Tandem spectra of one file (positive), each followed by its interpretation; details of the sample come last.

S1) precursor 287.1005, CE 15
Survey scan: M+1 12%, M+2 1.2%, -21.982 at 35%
moz=112.958, ab=22
moz=123.053, ab=118, ion=C4H8N2NaO+ (C9H8O3 lost)
moz=126.058, ab=19
moz=145.068, ab=21
moz=151.049, ab=207, ion=C5H8N2NaO2+ (C8H8O2 lost)
moz=152.032, ab=72, ion=C5H7NNaO3+ (C8H9NO lost)
moz=160.832, ab=19
moz=169.058, ab=72, ion=C5H10N2NaO3+ (C8H6O lost)
moz=174.024, ab=29
moz=193.148, ab=19
moz=200.007, ab=20
moz=204.050, ab=28
moz=241.097, ab=41, ion=C12H14N2NaO2+ (CH2O2 lost)
moz=242.079, ab=125, ion=C12H13NNaO3+ (CH3NO lost)
moz=270.075, ab=287, ion=C13H13NNaO4+ (NH3 lost)
moz=271.072, ab=28
moz=271.090, ab=36
moz=287.101, ab=999, ion=C13H16N2NaO4+ precursor
Call: Ion formula C13H16N2NaO4+; adduct and structure open. Class: Carboxylic acids and derivatives. Retention 2.3 min.
Possible structures for C13H16N2O4 [M+Na]+ (probability): Phenylacetylglutamine, NC(=O)CCC(NC(=O)Cc1ccccc1)C(=O)O: 0.11 | something else: 0.89

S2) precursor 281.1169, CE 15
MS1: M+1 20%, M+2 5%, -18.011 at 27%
moz=105.073, ab=163
moz=115.038, ab=83, ion=C5H7O3+ (C13H10 lost)
moz=115.059, ab=133
moz=119.049, ab=91, ion=C8H7O+ (C10H10O2 lost)
moz=133.066, ab=999, ion=C9H9O+ (C9H8O2 lost)
moz=149.060, ab=107, ion=C9H9O2+ (C9H8O lost)
moz=180.921, ab=273
moz=197.132, ab=94, ion=C15H17+ (C3O3 lost)
moz=198.930, ab=164
moz=203.110, ab=96
moz=216.944, ab=149
moz=227.091, ab=109
moz=239.956, ab=88
moz=245.098, ab=146, ion=C18H13O+ (2 H2O lost)
moz=248.087, ab=120
moz=248.833, ab=135
moz=258.071, ab=86
moz=263.105, ab=179, ion=C18H15O2+ (H2O lost)
Call: Ion formula C18H17O3+; adduct and structure open. Retention 5.1 min.
Possible structures for C18H18O4 [M+H-H2O]+ (probability): Enterolactone, O=C1OCC(Cc2cccc(O)c2)C1Cc1cccc(O)c1: 0.10 | something else: 0.90

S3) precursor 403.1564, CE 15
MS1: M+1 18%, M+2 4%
moz=227.125, ab=999, ion=C10H20NaO4+ (C6H8O6 lost)
moz=228.130, ab=174
moz=229.079, ab=51
moz=403.157, ab=161, ion=C16H28NaO10+ precursor
Call: Ion formula C16H28NaO10+; adduct and structure open. Retention 2.9 min.

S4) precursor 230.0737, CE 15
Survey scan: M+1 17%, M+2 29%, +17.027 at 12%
moz=118.066, ab=78, ion=C8H8N+ (C6H5Cl lost)
moz=166.066, ab=105, ion=C12H8N+ (C2H5Cl lost)
moz=167.073, ab=999
moz=168.077, ab=141
moz=180.081, ab=75, ion=C13H10N+ (CH3Cl lost)
moz=194.096, ab=86, ion=C14H12N+ (HCl lost)
moz=201.034, ab=103
moz=202.040, ab=66, ion=C12H9ClN+ (C2H4 lost)
moz=230.073, ab=533, ion=C14H13ClN+ precursor
Call: Ion formula C14H13ClN+; adduct and structure open. Retention 3.6 min.
Possible structures for C14H14ClNO [M+H-H2O]+ (probability): 3-(4-chlorophenyl)-3-pyridin-2-ylpropan-1-ol, OCCC(c1ccc(Cl)cc1)c1ccccn1: 0.19 | something else: 0.81

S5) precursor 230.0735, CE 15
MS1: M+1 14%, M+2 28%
moz=118.066, ab=68, ion=C8H8N+ (C6H5Cl lost)
moz=166.065, ab=104, ion=C12H8N+ (C2H5Cl lost)
moz=167.073, ab=999
moz=168.077, ab=164
moz=180.082, ab=72, ion=C13H10N+ (CH3Cl lost)
moz=194.096, ab=85, ion=C14H12N+ (HCl lost)
moz=201.034, ab=82
moz=202.041, ab=61, ion=C12H9ClN+ (C2H4 lost)
moz=230.073, ab=611, ion=C14H13ClN+ precursor
Call: Ion formula C14H13ClN+; adduct and structure open. Retention 4.0 min.
Possible structures for C14H14ClNO [M+H-H2O]+ (probability): 3-(4-chlorophenyl)-3-pyridin-2-ylpropan-1-ol, OCCC(c1ccc(Cl)cc1)c1ccccn1: 0.19 | something else: 0.81

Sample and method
MS platform: Waters SYNAPT G2-S
